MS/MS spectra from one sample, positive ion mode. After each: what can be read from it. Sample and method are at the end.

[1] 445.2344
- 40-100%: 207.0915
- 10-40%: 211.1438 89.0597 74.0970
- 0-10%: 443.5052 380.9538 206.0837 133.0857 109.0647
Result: C25H29N6O2+; most likely C25H28N6O2 as [M+H]+. No structure assigned. Class: Benzene and substituted derivatives. (p = 0.94). tR 330 s.
Peak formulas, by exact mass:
  74.0970 C4H12N+
  109.0647 C7H9O+
  207.0915 C14H11N2+
  211.1438 C11H19N2O2+

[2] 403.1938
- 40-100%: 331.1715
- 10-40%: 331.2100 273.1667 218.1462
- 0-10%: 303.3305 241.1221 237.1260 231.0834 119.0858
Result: Unknown. tR 330 s.

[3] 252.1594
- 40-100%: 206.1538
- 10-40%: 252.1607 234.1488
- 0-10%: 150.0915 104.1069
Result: C14H22NO3+; most likely C14H21NO3 as [M+H]+. No structure assigned. (p = 0.98). tR 331 s.
Chance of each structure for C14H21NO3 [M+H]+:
  2-(4-methoxyanilino)heptanoic acid, CCCCCC(Nc1ccc(OC)cc1)C(=O)O 0.15
  2-(4-methoxyanilino)-3-methylhexanoic acid, CCCC(C)C(Nc1ccc(OC)cc1)C(=O)O 0.03
  other 0.82
Peak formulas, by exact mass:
  104.1069 C5H14NO+ (loss of C9H8O2)
  150.0915 C9H12NO+ (loss of C5H10O2)
  206.1538 C13H20NO+ (loss of CH2O2)
  234.1488 C14H20NO2+ (loss of H2O)
  252.1607 C14H22NO3+ precursor

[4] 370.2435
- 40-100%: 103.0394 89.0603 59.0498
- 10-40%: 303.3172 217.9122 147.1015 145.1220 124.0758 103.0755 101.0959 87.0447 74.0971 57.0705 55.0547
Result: Ion formula C16H36NO8+; adduct and structure open. (p = 1.00). tR 331 s.
Peak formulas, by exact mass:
  55.0547 C4H7+
  57.0705 C4H9+
  59.0498 C3H7O+
  87.0447 C4H7O2+
  89.0603 C4H9O2+
  101.0959 C6H13O+
  103.0394 C4H7O3+
  103.0755 C5H11O2+
  145.1220 C8H17O2+
  147.1015 C7H15O3+

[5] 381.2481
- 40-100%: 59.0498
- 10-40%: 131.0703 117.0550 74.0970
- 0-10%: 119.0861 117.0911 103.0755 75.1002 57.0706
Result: C18H37O8+; most likely C18H36O8 as [M+H]+. No structure assigned. Class: Organooxygen compounds. (p = 0.90). tR 333 s.
Chance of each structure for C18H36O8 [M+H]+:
  CC(O)COC(C)COC(C)COC(C)COC(C)COC(C)C(=O)O (in silico) 0.18
  CC(O)COC(C)COC(C)COC(C)C(=O)OC(C)COC(C)CO 0.05
  CC(O)COC(C)COC(C)COC(C)COC(C)COCCC(=O)O 0.03
  other 0.74
Peak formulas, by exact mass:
  59.0498 C3H7O+
  103.0755 C5H11O2+
  117.0550 C5H9O3+
  117.0911 C6H13O2+
  131.0703 C6H11O3+

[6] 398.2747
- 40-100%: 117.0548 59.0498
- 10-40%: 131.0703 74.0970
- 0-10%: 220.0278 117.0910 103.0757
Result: C18H40NO8+; most likely C18H36O8 as [M+NH4]+. No structure assigned. Class: Organooxygen compounds. (p = 0.97). tR 333 s.
Chance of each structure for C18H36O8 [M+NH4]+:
  CC(O)COC(C)COC(C)COC(C)C(=O)OC(C)COC(C)CO 0.06
  COCCOCCOCCOCCOCCOCCC(=O)OC(C)(C)C 0.04
  other 0.90
Peak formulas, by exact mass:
  59.0498 C3H7O+
  103.0757 C5H11O2+
  117.0548 C5H9O3+
  117.0910 C6H13O2+
  131.0703 C6H11O3+

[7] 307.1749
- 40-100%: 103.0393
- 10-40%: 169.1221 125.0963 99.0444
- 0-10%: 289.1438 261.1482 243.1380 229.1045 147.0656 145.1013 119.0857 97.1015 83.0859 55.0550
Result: Ion formula C14H27O7+; adduct and structure open. This ion alone may not settle the call. (p = 0.91). tR 334 s.
Peak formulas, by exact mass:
  55.0550 C4H7+
  83.0859 C6H11+
  97.1015 C7H13+
  99.0444 C5H7O2+
  103.0393 C4H7O3+
  119.0857 C9H11+ (loss of C5H16O7)
  125.0963 C8H13O+ (loss of C6H14O6)
  145.1013 C11H13+ (loss of C3H14O7)
  147.0656 C6H11O4+ (loss of C8H16O3)
  169.1221 C10H17O2+ (loss of C4H10O5)

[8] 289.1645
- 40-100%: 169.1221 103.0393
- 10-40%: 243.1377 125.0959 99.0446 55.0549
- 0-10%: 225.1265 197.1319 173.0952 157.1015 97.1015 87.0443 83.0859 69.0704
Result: Ion formula C14H25O6+; adduct and structure open. (p = 0.94). tR 335 s.
Peak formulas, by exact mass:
  55.0549 C4H7+
  69.0704 C5H9+
  83.0859 C6H11+
  87.0443 C4H7O2+
  97.1015 C7H13+ (loss of C7H12O6)
  99.0446 C5H7O2+ (loss of C9H18O4)
  103.0393 C4H7O3+ (loss of C10H18O3)
  125.0959 C8H13O+ (loss of C6H12O5)
  157.1015 C12H13+ (loss of C2H12O6)
  169.1221 C10H17O2+ (loss of C4H8O4)

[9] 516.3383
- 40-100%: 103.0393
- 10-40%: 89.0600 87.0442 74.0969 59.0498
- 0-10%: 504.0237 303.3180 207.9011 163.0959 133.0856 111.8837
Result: C23H50NO11+; most likely C23H46O11 as [M+NH4]+. No structure assigned. Class: Carboxylic acids and derivatives. (p = 0.98). tR 336 s.
Chance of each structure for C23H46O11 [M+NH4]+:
  COCCOCCOCCOCCOCCOCCOCCOCCOCC(=O)OC(C)(C)C 0.48
  CCC(C)COCCOCCOCCOCCOCCOCCOCCOCCOCC(=O)O 0.03
  CCCCCOCCOCCOCCOCCOCCOCCOCCOCCOCC(=O)O 0.03
  other 0.46
Peak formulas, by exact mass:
  59.0498 C3H7O+
  87.0442 C4H7O2+
  89.0600 C4H9O2+
  103.0393 C4H7O3+
  133.0856 C6H13O3+
  163.0959 C7H15O4+

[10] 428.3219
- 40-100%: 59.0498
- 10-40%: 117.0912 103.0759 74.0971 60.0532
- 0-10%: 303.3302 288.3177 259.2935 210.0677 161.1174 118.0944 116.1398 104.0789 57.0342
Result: C20H46NO8+; most likely C20H42O8 as [M+NH4]+. No structure assigned. Class: Organooxygen compounds. (p = 0.93). tR 337 s.
Chance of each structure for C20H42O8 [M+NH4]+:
  CC(O)COC(C)COC(C)COC(C)COC(C)COC(C)COCCO (in silico) 0.13
  CC(CO)OCC(C)OCC(C)OCC(C)OCC(C)OCC(C)OCCO (in silico) 0.04
  other 0.83
Peak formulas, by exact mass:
  57.0342 C3H5O+
  59.0498 C3H7O+
  103.0759 C5H11O2+
  117.0912 C6H13O2+
  161.1174 C8H17O3+

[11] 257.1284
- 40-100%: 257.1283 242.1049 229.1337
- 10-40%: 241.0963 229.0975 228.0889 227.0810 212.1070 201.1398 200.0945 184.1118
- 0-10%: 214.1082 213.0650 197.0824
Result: Ion formula C15H17N2O2+; adduct and structure open. (p = 1.00). tR 340 s.
Peak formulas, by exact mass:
  184.1118 C13H14N+ (loss of C2H3NO2)
  200.0945 C12H12N2O+•
  201.1398 C13H17N2+ (loss of C2O2)
  212.1070 C14H14NO+ (loss of CH3NO)
  227.0810 C13H11N2O2+ (loss of C2H6)
  228.0889 C13H12N2O2+•
  229.0975 C13H13N2O2+ (loss of C2H4)
  229.1337 C14H17N2O+ (loss of CO)
  242.1049 C14H14N2O2+•
  257.1283 C15H17N2O2+ precursor

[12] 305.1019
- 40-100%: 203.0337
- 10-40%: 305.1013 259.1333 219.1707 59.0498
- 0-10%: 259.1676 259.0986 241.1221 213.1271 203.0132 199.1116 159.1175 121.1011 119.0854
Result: C16H17O6+; most likely C16H16O6 as [M+H]+. No structure assigned. (p = 0.79). tR 340 s.
Chance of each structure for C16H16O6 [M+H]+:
  Oxypeucedanin, CC(C)(O)C(O)COc1c2ccoc2cc2oc(=O)ccc12 0.26
  Heraclenol, CC(C)(O)C(O)COc1c2occc2cc2ccc(=O)oc12 0.04
  other 0.70
Peak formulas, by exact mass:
  59.0498 C3H7O+
  119.0854 C9H11+ (loss of C7H6O6)
  121.1011 C9H13+ (loss of C7H4O6)
  159.1175 C12H15+ (loss of C4H2O6)
  199.1116 C14H15O+ (loss of C2H2O5)
  203.0337 C11H7O4+ (loss of C5H10O2)
  305.1013 C16H17O6+ precursor

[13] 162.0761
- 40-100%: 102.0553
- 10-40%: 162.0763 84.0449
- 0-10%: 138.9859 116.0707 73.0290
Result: Ion formula C6H12NO4+; adduct and structure open. (p = 1.00). tR 343 s.
Peak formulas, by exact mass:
  73.0290 C3H5O2+ (loss of C3H7NO2)
  84.0449 C4H6NO+ (loss of C2H6O3)
  102.0553 C4H8NO2+ (loss of C2H4O2)
  116.0707 C5H10NO2+ (loss of CH2O2)
  162.0763 C6H12NO4+ precursor

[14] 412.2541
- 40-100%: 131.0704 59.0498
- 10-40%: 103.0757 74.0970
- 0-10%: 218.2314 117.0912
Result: C18H38NO9+; most likely C18H34O9 as [M+NH4]+. No structure assigned. (p = 0.95). tR 343 s.
Peak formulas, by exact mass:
  59.0498 C3H7O+
  103.0757 C5H11O2+
  117.0912 C6H13O2+
  131.0704 C6H11O3+

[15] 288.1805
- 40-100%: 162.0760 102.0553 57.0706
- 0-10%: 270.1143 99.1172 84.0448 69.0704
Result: C14H26NO5+; most likely C14H25NO5 as [M+H]+. No structure assigned. Class: Carboxylic acids and derivatives. (p = 0.99). tR 344 s.
Peak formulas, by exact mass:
  57.0706 C4H9+
  84.0448 C4H6NO+
  99.1172 C7H15+ (loss of C7H11NO5)
  102.0553 C4H8NO2+ (loss of C10H18O3)
  162.0760 C6H12NO4+ (loss of C8H14O)

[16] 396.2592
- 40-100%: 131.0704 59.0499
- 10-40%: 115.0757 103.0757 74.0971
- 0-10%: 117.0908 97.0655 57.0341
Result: Ion formula C18H38NO8+; adduct and structure open. (p = 0.97). tR 344 s.
Peak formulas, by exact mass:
  59.0499 C3H7O+
  97.0655 C6H9O+
  103.0757 C5H11O2+
  115.0757 C6H11O2+
  117.0908 C6H13O2+
  131.0704 C6H11O3+

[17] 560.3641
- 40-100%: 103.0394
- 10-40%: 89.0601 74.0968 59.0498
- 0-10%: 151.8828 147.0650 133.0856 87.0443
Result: C25H54NO12+; most likely C25H50O12 as [M+NH4]+. No structure assigned. Class: Carboxylic acids and derivatives. (p = 0.98). tR 345 s.
Chance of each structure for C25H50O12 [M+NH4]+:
  COCCOCCOCCOCCOCCOCCOCCOCCOCCOCC(=O)OC(C)(C)C 0.50
  other 0.50
Peak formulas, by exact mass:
  59.0498 C3H7O+
  87.0443 C4H7O2+
  89.0601 C4H9O2+
  103.0394 C4H7O3+
  133.0856 C6H13O3+
  147.0650 C6H11O4+

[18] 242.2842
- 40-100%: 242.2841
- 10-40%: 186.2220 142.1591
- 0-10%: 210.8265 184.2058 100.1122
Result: Tetrabutylammonium, CCCC[N+](CCCC)(CCCC)CCCC; C16H36N, [M]+. No standard was run. Class: Organonitrogen compounds. (p = 0.95). tR 345 s.
Chance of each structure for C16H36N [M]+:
  Tetrabutylammonium, CCCC[N+](CCCC)(CCCC)CCCC 0.95
  other 0.05
Peak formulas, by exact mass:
  100.1122 C6H14N+ (loss of C10H22)
  142.1591 C9H20N+ (loss of C7H16)
  184.2058 C12H26N+ (loss of C4H10)
  186.2220 C12H28N+ (loss of C4H8)
  242.2841 C16H36N+ precursor

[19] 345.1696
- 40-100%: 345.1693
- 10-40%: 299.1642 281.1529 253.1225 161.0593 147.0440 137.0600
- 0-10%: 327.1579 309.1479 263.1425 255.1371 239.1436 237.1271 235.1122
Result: Ion formula C20H25O5+; adduct and structure open. (p = 1.00). tR 347 s.
Peak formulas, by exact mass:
  137.0600 C8H9O2+
  147.0440 C9H7O2+ (loss of C11H18O3)
  161.0593 C10H9O2+ (loss of C10H16O3)
  235.1122 C17H15O+ (loss of C3H10O4)
  237.1271 C17H17O+ (loss of C3H8O4)
  239.1436 C17H19O+ (loss of C3H6O4)
  253.1225 C17H17O2+ (loss of C3H8O3)
  263.1425 C19H19O+ (loss of CH6O4)
  299.1642 C19H23O3+ (loss of CH2O2)
  345.1693 C20H25O5+ precursor

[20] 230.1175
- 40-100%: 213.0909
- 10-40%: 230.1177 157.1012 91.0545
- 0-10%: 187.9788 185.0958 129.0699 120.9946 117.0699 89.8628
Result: Ion formula C14H16NO2+; adduct and structure open. (p = 0.99). tR 350 s.
Peak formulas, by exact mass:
  91.0545 C7H7+ (loss of C7H9NO2)
  117.0699 C9H9+ (loss of C5H7NO2)
  129.0699 C10H9+ (loss of C4H7NO2)
  157.1012 C12H13+ (loss of C2H3NO2)
  185.0958 C13H13O+ (loss of CH3NO)
  213.0909 C14H13O2+ (loss of NH3)
  230.1177 C14H16NO2+ precursor

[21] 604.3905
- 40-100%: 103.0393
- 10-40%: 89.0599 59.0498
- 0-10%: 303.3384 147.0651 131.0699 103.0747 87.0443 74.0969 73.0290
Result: C27H58NO13+; most likely C27H54O13 as [M+NH4]+. No structure assigned. Class: Carboxylic acids and derivatives. (p = 0.99). tR 353 s.
Chance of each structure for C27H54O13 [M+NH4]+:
  COCCOCCOCCOCCOCCOCCOCCOCCOCCOCCOCC(=O)OC(C)(C)C 0.48
  CCCCCOCCOCCOCCOCCOCCOCCOCCOCCOCCOCCOCC(=O)O 0.13
  CCC(C)COCCOCCOCCOCCOCCOCCOCCOCCOCCOCCOCC(=O)O 0.07
  CCCCOCCOCCOCCOCCOCCOCCOCCOCCOCCOCCOCC(=O)OC 0.03
  other 0.29
Peak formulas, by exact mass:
  59.0498 C3H7O+
  73.0290 C3H5O2+
  87.0443 C4H7O2+
  89.0599 C4H9O2+
  103.0393 C4H7O3+
  103.0747 C5H11O2+
  131.0699 C6H11O3+
  147.0651 C6H11O4+

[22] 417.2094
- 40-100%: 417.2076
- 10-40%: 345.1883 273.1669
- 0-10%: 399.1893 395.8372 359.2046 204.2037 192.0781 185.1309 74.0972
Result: No confident match or formula. tR 355 s.

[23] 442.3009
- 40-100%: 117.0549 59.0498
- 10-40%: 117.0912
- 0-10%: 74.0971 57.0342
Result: C20H44NO9+; most likely C20H40O9 as [M+NH4]+. No structure assigned. (p = 0.96). tR 357 s.
Peak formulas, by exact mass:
  59.0498 C3H7O+
  117.0549 C5H9O3+
  117.0912 C6H13O2+

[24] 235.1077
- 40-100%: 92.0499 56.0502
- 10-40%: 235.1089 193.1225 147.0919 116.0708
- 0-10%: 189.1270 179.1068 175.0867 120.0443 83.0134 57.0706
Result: Ion formula C12H15N2O3+; adduct and structure open. (p = 0.97). tR 357 s.
Peak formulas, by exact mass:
  56.0502 C3H6N+ (loss of C9H9NO3)
  57.0706 C4H9+ (loss of C8H6N2O3)
  83.0134 C4H3O2+ (loss of C8H12N2O)
  92.0499 C6H6N+ (loss of C6H9NO3)
  116.0708 C5H10NO2+ (loss of C7H5NO)
  147.0919 C9H11N2+ (loss of C3H4O3)
  179.1068 C11H15O2+ (loss of CN2O)
  235.1089 C12H15N2O3+ precursor

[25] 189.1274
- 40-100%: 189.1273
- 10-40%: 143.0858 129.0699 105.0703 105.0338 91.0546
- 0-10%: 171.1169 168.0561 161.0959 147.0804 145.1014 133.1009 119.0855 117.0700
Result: Ion formula C13H17O+; adduct and structure open. (p = 1.00). tR 357 s.
Peak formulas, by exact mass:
  91.0546 C7H7+ (loss of C6H10O)
  105.0338 C7H5O+ (loss of C6H12)
  105.0703 C8H9+ (loss of C5H8O)
  117.0700 C9H9+ (loss of C4H8O)
  119.0855 C9H11+ (loss of C4H6O)
  129.0699 C10H9+ (loss of C3H8O)
  133.1009 C10H13+ (loss of C3H4O)
  143.0858 C11H11+ (loss of C2H6O)
  145.1014 C11H13+ (loss of C2H4O)
  147.0804 C10H11O+ (loss of C3H6)
  161.0959 C11H13O+ (loss of C2H4)
  171.1169 C13H15+ (loss of H2O)
  189.1273 C13H17O+ precursor

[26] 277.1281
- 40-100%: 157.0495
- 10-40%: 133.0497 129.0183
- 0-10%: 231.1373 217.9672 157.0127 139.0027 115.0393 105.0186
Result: Triethyl citrate, CCOC(=O)CC(O)(CC(=O)OCC)C(=O)OCC; C12H20O7, [M+H]+. No standard was run. Class: Carboxylic acids and derivatives. (p = 0.91). tR 359 s.
Chance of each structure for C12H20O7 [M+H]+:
  Triethyl citrate, CCOC(=O)CC(O)(CC(=O)OCC)C(=O)OCC 0.91
  other 0.09
Peak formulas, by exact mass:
  105.0186 C3H5O4+ (loss of C9H16O3)
  115.0393 C5H7O3+ (loss of C7H14O4)
  129.0183 C5H5O4+ (loss of C7H16O3)
  133.0497 C5H9O4+ (loss of C7H12O3)
  157.0495 C7H9O4+ (loss of C5H12O3)

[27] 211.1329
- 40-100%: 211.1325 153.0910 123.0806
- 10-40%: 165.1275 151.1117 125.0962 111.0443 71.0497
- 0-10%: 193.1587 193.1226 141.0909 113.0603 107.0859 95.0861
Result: Ion formula C12H19O3+; adduct and structure open. (p = 1.00). tR 362 s.
Peak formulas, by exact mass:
  71.0497 C4H7O+ (loss of C8H12O2)
  95.0861 C7H11+ (loss of C5H8O3)
  107.0859 C8H11+ (loss of C4H8O3)
  111.0443 C6H7O2+ (loss of C6H12O)
  113.0603 C6H9O2+ (loss of C6H10O)
  123.0806 C8H11O+ (loss of C4H8O2)
  125.0962 C8H13O+ (loss of C4H6O2)
  141.0909 C8H13O2+ (loss of C4H6O)
  151.1117 C10H15O+ (loss of C2H4O2)
  153.0910 C9H13O2+ (loss of C3H6O)
  165.1275 C11H17O+ (loss of CH2O2)
  193.1226 C12H17O2+ (loss of H2O)
  211.1325 C12H19O3+ precursor

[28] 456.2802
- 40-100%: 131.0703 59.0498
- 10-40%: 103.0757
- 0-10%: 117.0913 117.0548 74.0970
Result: C20H42NO10+; most likely C20H38O10 as [M+NH4]+. No structure assigned. (p = 0.95). tR 365 s.
Peak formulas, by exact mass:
  59.0498 C3H7O+
  103.0757 C5H11O2+
  117.0548 C5H9O3+
  131.0703 C6H11O3+

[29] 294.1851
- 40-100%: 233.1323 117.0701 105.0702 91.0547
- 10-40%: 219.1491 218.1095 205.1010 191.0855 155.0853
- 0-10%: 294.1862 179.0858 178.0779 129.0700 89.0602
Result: Ion formula C20H24NO+; adduct and structure open. Class: Dibenzocycloheptenes. (p = 1.00). tR 368 s.
Peak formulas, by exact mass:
  91.0547 C7H7+
  105.0702 C8H9+ (loss of C12H15NO)
  117.0701 C9H9+ (loss of C11H15NO)
  129.0700 C10H9+ (loss of C10H15NO)
  155.0853 C12H11+ (loss of C8H13NO)
  179.0858 C14H11+ (loss of C6H13NO)
  191.0855 C15H11+ (loss of C5H13NO)
  205.1010 C16H13+ (loss of C4H11NO)
  218.1095 C17H14+•
  233.1323 C18H17+ (loss of C2H7NO)
  294.1862 C20H24NO+ precursor

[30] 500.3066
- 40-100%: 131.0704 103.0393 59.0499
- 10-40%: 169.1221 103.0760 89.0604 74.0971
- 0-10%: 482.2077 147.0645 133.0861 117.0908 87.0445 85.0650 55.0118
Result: C22H46NO11+; most likely C22H42O11 as [M+NH4]+. No structure assigned. Class: Carboxylic acids and derivatives. (p = 0.98). tR 368 s.
Peak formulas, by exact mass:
  59.0499 C3H7O+
  87.0445 C4H7O2+
  89.0604 C4H9O2+
  103.0393 C4H7O3+
  103.0760 C5H11O2+
  117.0908 C6H13O2+
  131.0704 C6H11O3+
  133.0861 C6H13O3+
  147.0645 C6H11O4+
  169.1221 C10H17O2+

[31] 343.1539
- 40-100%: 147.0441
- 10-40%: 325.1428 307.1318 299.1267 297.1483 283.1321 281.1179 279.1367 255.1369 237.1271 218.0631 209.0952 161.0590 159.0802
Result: Ion formula C20H23O5+; adduct and structure open. (p = 1.00). tR 369 s.
Peak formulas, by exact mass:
  147.0441 C9H7O2+ (loss of C11H16O3)
  159.0802 C11H11O+ (loss of C9H12O4)
  161.0590 C10H9O2+ (loss of C10H14O3)
  237.1271 C17H17O+ (loss of C3H6O4)
  281.1179 C18H17O3+ (loss of C2H6O2)
  297.1483 C19H21O3+ (loss of CH2O2)

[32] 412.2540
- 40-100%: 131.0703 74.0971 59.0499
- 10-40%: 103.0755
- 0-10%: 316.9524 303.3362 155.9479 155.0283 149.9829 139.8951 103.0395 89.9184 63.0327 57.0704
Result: Ion formula C18H38NO9+; adduct and structure open. (p = 0.97). tR 370 s.
Peak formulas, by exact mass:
  57.0704 C4H9+
  59.0499 C3H7O+
  103.0395 C4H7O3+
  103.0755 C5H11O2+
  131.0703 C6H11O3+

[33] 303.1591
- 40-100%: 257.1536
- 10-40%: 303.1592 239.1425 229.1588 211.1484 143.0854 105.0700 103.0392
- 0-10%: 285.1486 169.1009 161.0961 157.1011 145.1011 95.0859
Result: C18H23O4+; most likely C18H22O4 as [M+H]+. No structure assigned. (p = 0.72). tR 371 s.
Chance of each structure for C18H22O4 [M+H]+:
  CCc1oc(=O)cc2c1CC1OC(=O)C3(C)CCCC2(C)C13 (in silico) 0.12
  other 0.88
Peak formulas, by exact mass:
  95.0859 C7H11+
  103.0392 C4H7O3+
  105.0700 C8H9+ (loss of C10H14O4)
  143.0854 C11H11+ (loss of C7H12O4)
  145.1011 C11H13+ (loss of C7H10O4)
  157.1011 C12H13+ (loss of C6H10O4)
  161.0961 C11H13O+ (loss of C7H10O3)
  169.1009 C13H13+ (loss of C5H10O4)
  211.1484 C16H19+ (loss of C2H4O4)
  229.1588 C16H21O+ (loss of C2H2O3)
  239.1425 C17H19O+ (loss of CH2O2 + H2O)
  257.1536 C17H21O2+ (loss of CH2O2)
  285.1486 C18H21O3+ (loss of H2O)
  303.1592 C18H23O4+ precursor

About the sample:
Source given for the study: environmental samples
Mass spectrometer: Q Exactive HF
Preparation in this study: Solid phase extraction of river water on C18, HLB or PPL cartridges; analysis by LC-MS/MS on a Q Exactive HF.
Study design: Comparison of three solid phase extraction sorbents (C18, HLB, PPL) for extracting dissolved organic matter from river water for non-targeted LC-MS/MS. Two water types (RH2O and aH2O) were extracted with each sorbent, alongside blanks and a QC mix.
Material: river water dissolved organic matter
Extract: PPL solid phase extraction
Study: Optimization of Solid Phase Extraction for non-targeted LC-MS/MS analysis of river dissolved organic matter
